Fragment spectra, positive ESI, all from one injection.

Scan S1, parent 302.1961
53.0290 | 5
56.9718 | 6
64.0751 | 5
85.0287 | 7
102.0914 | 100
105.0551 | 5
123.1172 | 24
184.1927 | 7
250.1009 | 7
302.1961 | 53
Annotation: Fragment formulas: 123.1172 C9H15+, 102.0914 C5H12NO+, 85.0287 C4H5O2+. Composition C15H28NO5+; not identified further. RT = 0.8 min.
Structure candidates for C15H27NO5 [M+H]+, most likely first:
  CC(CC=O)CN(C(=O)OC(C)(C)C)C(=O)OC(C)(C)C 0.11
  CC1(C)CC(OC(=O)CCC(=O)O)CC(C)(C)N1CCO 0.06
  other 0.83

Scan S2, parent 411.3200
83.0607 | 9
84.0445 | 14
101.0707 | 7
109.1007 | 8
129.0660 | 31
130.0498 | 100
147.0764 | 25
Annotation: Fragment formulas: 147.0764 C5H11N2O3+, 130.0498 C5H8NO3+, 129.0660 C5H9N2O2+, 109.1007 C8H13+, 84.0445 C4H6NO+, 83.0607 C4H7N2+. Likely formula C23H42N2O4 ([M+H]+, ion C23H43N2O4+). Likely class: Carboxylic acids and derivatives. RT = 6.9 min

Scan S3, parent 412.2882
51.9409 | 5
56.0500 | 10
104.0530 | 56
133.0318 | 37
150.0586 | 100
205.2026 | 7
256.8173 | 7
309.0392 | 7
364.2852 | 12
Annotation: Fragments: 364.2852 C22H38NO3+, 150.0586 C5H12NO2S+, 133.0318 C5H9O2S+, 104.0530 C4H10NS+, 56.0500 C3H6N+. Likely formula C23H41NO3S ([M+H]+, ion C23H42NO3S+). Likely class: Carboxylic acids and derivatives. RT = 7.6 min

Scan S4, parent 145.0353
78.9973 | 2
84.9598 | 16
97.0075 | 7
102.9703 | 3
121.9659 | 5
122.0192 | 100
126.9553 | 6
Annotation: Not annotated. RT = 1.8 min

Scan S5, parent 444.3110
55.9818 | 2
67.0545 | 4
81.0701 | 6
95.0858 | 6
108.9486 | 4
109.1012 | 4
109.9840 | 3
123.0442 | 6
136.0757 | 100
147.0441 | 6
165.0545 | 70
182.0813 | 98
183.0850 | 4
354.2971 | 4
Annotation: Marker ions: 136.0757 tyrosine immonium. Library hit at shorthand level: FA 18:2 amide of tyrosine | C27H41NO4 | [M+H]+. Belongs to N-acyl amide. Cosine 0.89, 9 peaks. RT = 7.1 min

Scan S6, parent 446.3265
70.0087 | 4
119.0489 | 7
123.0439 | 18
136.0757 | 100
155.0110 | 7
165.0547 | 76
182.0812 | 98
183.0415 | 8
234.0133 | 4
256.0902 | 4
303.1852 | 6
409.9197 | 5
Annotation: Fragment formulas: 182.0812 C9H12NO3+, 136.0757 C8H10NO+. Composition C27H44NO4+; not identified further. Likely class: Carboxylic acids and derivatives. RT = 7.5 min

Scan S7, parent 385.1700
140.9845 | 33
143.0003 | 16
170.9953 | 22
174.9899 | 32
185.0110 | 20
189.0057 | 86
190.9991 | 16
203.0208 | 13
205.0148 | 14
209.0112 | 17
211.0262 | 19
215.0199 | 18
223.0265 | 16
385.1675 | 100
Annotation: No annotation. RT = 7.7 min

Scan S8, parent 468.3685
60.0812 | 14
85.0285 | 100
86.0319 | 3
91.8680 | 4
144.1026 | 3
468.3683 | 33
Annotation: Main product ions: 85.0285 C4H5O2+, 60.0812 C3H10N+. CAR 20:2;O, C27H49NO5, [M+H]+; acylcarnitine by its class-specific fragments. RT = 6.3 min

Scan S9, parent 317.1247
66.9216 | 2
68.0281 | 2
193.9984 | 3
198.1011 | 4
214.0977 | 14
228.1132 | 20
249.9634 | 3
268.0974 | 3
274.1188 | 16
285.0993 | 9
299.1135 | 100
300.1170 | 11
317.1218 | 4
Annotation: Main product ions: 299.1135 C15H15N4O3+, 228.1132 C13H14N3O+. Likely formula C15H16N4O4 ([M+H]+, ion C15H17N4O4+). RT = 3.0 min

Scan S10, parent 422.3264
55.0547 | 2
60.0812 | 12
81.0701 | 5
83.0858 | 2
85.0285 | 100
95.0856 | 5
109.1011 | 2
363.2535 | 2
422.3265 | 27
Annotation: Peaks explained: 95.0856 C7H11+, 85.0285 C4H5O2+, 81.0701 C6H9+, 60.0812 C3H10N+. Fragments are those of a acylcarnitine. Mass fits CAR 18:3, C25H43NO4, as [M+H]+. The chain is known only by its carbons and double bonds. RT = 6.3 min

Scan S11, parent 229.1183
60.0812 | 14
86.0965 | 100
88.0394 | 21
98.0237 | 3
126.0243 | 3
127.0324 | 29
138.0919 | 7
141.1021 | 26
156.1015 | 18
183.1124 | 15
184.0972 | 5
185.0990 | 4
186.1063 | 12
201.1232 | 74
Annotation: Composition C10H17N2O4+; not identified further. Likely class: Carboxylic acids and derivatives. RT = 3.5 min.
Structure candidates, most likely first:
  CC(C)CC1NC(=O)C(CC(=O)O)NC1=O as [M+H]+ 0.12
  Asp-Ile, CCC(C)C(NC(=O)C(N)CC(=O)O)C(=O)O as [M+H-H2O]+ 0.05
  aspartylleucine, CC(C)CC(NC(=O)C(N)CC(=O)O)C(=O)O as [M+H-H2O]+ 0.04
  other 0.79

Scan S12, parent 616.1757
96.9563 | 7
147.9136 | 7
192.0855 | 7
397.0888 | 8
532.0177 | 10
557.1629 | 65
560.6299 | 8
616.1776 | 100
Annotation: Not annotated. RT = 5.4 min

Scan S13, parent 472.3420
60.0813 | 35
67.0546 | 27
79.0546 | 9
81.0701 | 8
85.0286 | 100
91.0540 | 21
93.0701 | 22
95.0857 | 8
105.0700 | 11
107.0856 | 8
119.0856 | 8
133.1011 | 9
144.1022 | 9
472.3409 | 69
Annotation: Main product ions: 93.0701 C7H9+, 85.0286 C4H5O2+, 67.0546 C5H7+, 60.0813 C3H10N+. Composition C29H46NO4+; not identified further. Likely class: Fatty Acyls. RT = 6.4 min

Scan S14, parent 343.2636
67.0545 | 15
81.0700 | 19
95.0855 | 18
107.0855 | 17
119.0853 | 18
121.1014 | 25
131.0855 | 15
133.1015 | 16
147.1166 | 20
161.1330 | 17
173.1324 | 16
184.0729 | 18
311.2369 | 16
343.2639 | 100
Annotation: Peaks explained: 147.1166 C11H15+, 121.1014 C9H13+. The ion is best explained as C23H35O2+. RT = 8.6 min

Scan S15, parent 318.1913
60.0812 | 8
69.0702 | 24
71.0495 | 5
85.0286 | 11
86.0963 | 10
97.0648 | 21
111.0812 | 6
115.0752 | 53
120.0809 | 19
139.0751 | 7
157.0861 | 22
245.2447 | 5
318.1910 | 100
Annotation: Main product ions: 157.0861 C8H13O3+, 115.0752 C6H11O2+, 69.0702 C5H9+. Composition C15H28NO6+; not identified further. RT = 0.6 min

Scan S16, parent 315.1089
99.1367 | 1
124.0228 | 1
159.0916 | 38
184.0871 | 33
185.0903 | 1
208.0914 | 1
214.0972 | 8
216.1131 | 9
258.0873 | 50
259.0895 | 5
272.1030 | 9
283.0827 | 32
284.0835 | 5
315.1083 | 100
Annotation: Fragments: 258.0873 C13H12N3O3+, 184.0871 C11H10N3+, 159.0916 C10H11N2+. Likely formula C15H14N4O4 ([M+H]+, ion C15H15N4O4+). Likely class: Pteridines and derivatives. RT = 3.2 min

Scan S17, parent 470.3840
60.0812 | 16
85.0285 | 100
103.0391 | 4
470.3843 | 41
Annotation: Fragments: 103.0391 C4H7O3+, 85.0285 C4H5O2+, 60.0812 C3H10N+. Composition C27H52NO5+; not identified further. RT = 6.7 min

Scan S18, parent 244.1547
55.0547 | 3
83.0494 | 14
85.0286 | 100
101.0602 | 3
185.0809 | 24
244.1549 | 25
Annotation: Neutral losses: C3H9N (trimethylamine) to 185.0809. Marker ions: 85.0286 acylcarnitine marker. C12H22NO4, seen as [M]+: CAR 5:1. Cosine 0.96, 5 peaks. RT = 1.2 min

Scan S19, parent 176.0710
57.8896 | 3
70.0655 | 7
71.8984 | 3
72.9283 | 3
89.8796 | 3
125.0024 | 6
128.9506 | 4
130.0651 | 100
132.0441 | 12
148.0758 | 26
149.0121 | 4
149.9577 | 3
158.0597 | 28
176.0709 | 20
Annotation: Main product ions: 158.0597 C10H8NO+, 148.0758 C9H10NO+, 132.0441 C8H6NO+, 130.0651 C9H8N+. Likely formula C10H9NO2 ([M+H]+, ion C10H10NO2+). RT = 2.4 min

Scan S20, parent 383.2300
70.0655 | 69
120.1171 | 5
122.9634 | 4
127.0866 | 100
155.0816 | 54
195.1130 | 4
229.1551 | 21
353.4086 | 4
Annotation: Peaks explained: 127.0866 C6H11N2O+, 70.0655 C4H8N+. Likely formula C18H30N4O5 ([M+H]+, ion C18H31N4O5+). RT = 2.2 min.
Structure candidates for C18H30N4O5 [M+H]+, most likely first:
  CC(C)CC(NC(=O)C1CCCN1C(=O)C1CCCN1C(=O)CN)C(=O)O (in silico) 0.10
  CCC(C)C(NC(=O)C1CCCN1C(=O)C1CCCN1C(=O)CN)C(=O)O (in silico) 0.06
  other 0.84

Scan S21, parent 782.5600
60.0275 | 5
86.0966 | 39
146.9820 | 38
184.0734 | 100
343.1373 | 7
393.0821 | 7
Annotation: No confident match or formula. RT = 7.5 min

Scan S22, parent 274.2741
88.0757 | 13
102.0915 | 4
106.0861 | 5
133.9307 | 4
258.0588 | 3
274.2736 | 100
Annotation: Fragments: 106.0861 C4H12NO2+, 102.0915 C5H12NO+, 88.0757 C4H10NO+. Composition C16H36NO2+; not identified further. RT = 6.2 min.
Structure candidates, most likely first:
  Palmitic acid, CCCCCCCCCCCCCCCC(=O)O as [M+NH4]+ 0.30
  Lauryldiethanolamine, CCCCCCCCCCCCN(CCO)CCO as [M+H]+ 0.30
  other 0.40

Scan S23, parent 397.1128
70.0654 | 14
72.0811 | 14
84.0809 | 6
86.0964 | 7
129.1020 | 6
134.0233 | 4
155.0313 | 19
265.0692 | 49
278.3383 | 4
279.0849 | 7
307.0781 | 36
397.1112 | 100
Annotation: Main product ions: 155.0313 C5H8NaO4+, 72.0811 C4H10N+, 70.0654 C4H8N+. Likely formula C17H18N4O6 ([M+Na]+, ion C17H18N4NaO6+). Likely class: Pteridines and derivatives. RT = 2.6 min.
Structure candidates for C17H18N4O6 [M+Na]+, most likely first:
  Cc1cc2nc3c(=O)[nH]c(=O)nc-3n(CC(O)C(O)C(=O)CO)c2cc1C 0.23
  other 0.77

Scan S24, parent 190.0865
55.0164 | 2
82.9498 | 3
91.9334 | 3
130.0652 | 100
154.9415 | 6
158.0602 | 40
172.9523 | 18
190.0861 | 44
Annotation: Fragment formulas: 158.0602 C10H8NO+, 130.0652 C9H8N+. Composition C11H12NO2+; not identified further. RT = 0.8 min.
Structure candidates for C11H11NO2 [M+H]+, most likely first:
  1-(1H-indol-3-yl)-2-methoxyethanone, COCC(=O)c1c[nH]c2ccccc12 0.07
  Methyl 2-(1H-indol-2-yl)acetate, COC(=O)Cc1cc2ccccc2[nH]1 0.03
  other 0.90

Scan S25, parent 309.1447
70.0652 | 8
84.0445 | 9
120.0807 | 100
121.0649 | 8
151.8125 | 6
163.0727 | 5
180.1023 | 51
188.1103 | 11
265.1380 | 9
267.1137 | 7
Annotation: Likely formula C15H20N2O5 ([M+H]+, ion C15H21N2O5+). RT = 2.7 min.
Structure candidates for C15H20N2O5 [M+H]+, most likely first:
  COC(=O)C(Cc1ccccc1)NC(=O)CCC(N)C(=O)O (in silico) 0.23
  other 0.77

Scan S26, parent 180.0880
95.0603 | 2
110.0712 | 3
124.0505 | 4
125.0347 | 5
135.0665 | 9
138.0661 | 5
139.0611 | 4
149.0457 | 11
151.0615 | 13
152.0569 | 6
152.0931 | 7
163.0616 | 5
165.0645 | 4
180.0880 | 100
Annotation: Fragment formulas: 152.0931 C6H10N5+, 152.0569 C5H6N5O+, 151.0615 C6H7N4O+, 149.0457 C6H5N4O+, 138.0661 C6H8N3O+, 135.0665 C6H7N4+. Likely formula C7H9N5O ([M+H]+, ion C7H10N5O+). RT = 0.5 min

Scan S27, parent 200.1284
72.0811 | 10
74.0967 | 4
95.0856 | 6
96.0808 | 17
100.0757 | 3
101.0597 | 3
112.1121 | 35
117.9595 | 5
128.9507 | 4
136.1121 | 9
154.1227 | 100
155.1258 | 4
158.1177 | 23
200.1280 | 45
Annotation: Main product ions: 158.1177 C8H16NO2+, 154.1227 C9H16NO+, 136.1121 C9H14N+, 112.1121 C7H14N+, 96.0808 C6H10N+, 72.0811 C4H10N+. Likely formula C10H17NO3 ([M+H]+, ion C10H18NO3+). Likely class: Carboxylic acids and derivatives. RT = 3.4 min.
Structure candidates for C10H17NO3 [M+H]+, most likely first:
  3-methyl-2-[[(Z)-4-oxopent-2-en-2-yl]amino]butanoic acid, CC(=O)C=C(C)NC(C(=O)O)C(C)C 0.45
  other 0.55

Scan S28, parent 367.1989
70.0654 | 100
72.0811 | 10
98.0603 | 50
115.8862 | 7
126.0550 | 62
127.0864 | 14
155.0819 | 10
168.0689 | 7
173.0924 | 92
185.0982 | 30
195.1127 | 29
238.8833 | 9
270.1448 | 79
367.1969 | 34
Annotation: Fragments: 270.1448 C12H20N3O4+, 173.0924 C7H13N2O3+, 70.0654 C4H8N+. Likely formula C17H26N4O5 ([M+H]+, ion C17H27N4O5+). RT = 0.4 min.
Structure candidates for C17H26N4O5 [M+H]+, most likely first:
  O=C(O)CNC(=O)C1CCCN1C(=O)C1CCCN1C(=O)C1CCCN1 (in silico) 0.09
  O=C(O)C1CCCN1C(=O)CNC(=O)C1CCCN1C(=O)C1CCCN1 (in silico) 0.07
  other 0.84

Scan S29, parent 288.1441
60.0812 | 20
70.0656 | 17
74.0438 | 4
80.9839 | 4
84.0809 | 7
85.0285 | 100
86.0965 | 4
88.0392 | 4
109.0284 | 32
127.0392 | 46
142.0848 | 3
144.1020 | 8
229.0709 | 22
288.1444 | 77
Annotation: Main product ions: 229.0709 C10H13O6+, 127.0392 C6H7O3+, 109.0284 C6H5O2+, 85.0285 C4H5O2+. Composition C13H22NO6+; not identified further. Likely class: Fatty Acyls. RT = 0.5 min

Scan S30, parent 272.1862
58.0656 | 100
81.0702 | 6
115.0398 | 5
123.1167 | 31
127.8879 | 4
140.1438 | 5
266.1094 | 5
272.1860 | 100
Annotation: Assigned ions: 140.1438 C9H18N+, 123.1167 C9H15+, 115.0398 C5H7O3+, 81.0702 C6H9+, 58.0656 C3H8N+. Likely formula C14H25NO4 ([M+H]+, ion C14H26NO4+). Likely class: Fatty Acyls. RT = 2.3 min.
Structure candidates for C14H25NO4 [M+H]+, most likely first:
  COC(=O)CCC(=O)OC1CC(C)(C)NC(C)(C)C1 0.25
  CC1(C)CC(OC(=O)CCCC(=O)O)CC(C)(C)N1 0.23
  CC(CC(=O)OC1CC(C)(C)NC(C)(C)C1)C(=O)O 0.04
  other 0.48

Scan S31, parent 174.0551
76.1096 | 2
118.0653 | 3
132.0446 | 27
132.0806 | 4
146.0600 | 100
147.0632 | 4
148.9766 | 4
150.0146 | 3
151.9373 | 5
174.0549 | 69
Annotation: Composition C10H8NO2+; not identified further. RT = 1.7 min

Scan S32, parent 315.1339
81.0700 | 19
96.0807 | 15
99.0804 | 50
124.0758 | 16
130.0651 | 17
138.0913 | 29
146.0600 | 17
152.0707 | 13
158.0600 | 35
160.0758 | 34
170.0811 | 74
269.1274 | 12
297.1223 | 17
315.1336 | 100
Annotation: Fragment formulas: 170.0811 C8H12NO3+, 160.0758 C10H10NO+, 158.0600 C10H8NO+, 138.0913 C8H12NO+, 99.0804 C6H11O+, 81.0700 C6H9+. Likely formula C17H18N2O4 ([M+H]+, ion C17H19N2O4+). RT = 2.9 min

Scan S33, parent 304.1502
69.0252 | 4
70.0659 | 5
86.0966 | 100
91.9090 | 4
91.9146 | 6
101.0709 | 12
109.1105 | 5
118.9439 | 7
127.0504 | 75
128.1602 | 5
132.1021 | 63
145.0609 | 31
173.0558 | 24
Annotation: Peaks explained: 127.0504 C5H7N2O2+, 86.0966 C5H12N+. Likely formula C12H21N3O6 ([M+H]+, ion C12H22N3O6+). RT = 0.7 min.
Structure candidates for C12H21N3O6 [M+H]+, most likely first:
  Gly-Asp-Leu, CC(C)CC(NC(=O)C(CC(=O)O)NC(=O)CN)C(=O)O 0.11
  Gly-Asp-Ile, CCC(C)C(NC(=O)C(CC(=O)O)NC(=O)CN)C(=O)O 0.11
  other 0.78

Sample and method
Organism or sample type: Mus musculus
Acquired on: Q Exactive
Method: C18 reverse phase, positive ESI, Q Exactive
Material: kidney
Extract: methanol-water (1:1)
Sex: female
Study: ABX 3D Mouse Plates 17-21
Tags: Antibiotics, mouse models
MassIVE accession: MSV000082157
